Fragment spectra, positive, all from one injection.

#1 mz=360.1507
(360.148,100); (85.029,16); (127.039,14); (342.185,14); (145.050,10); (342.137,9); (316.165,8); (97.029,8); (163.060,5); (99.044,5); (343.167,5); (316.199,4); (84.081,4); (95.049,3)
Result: Fragment formulas: 163.060 C6H11O5+, 145.050 C6H9O4+, 127.039 C6H7O3+, 99.044 C5H7O2+, 97.029 C5H5O2+, 85.029 C4H5O2+. The ion is C12H26NO11+. Estimated probability 0.97. RT = 39 s

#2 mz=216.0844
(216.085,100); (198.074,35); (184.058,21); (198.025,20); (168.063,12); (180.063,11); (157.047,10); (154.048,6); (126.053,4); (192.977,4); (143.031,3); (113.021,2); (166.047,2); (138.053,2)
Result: Main product ions: 198.074 C7H13NNaO4+, 184.058 C6H11NNaO4+, 168.063 C6H11NNaO3+, 157.047 C5H10NaO4+. C7H15NNaO5+; most likely C7H15NO5 as [M+Na]+. No structure assigned. Estimated probability 0.92. RT = 36 s

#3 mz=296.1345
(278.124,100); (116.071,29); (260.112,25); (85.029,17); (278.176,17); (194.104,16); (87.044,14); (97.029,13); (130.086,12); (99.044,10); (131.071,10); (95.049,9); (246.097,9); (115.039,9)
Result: C11H22NO8+; most likely C11H21NO8 as [M+H]+. No structure assigned. Estimated probability 0.93. RT = 38 s

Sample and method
Source given for the study: environmental samples
MS platform: Q Exactive
Study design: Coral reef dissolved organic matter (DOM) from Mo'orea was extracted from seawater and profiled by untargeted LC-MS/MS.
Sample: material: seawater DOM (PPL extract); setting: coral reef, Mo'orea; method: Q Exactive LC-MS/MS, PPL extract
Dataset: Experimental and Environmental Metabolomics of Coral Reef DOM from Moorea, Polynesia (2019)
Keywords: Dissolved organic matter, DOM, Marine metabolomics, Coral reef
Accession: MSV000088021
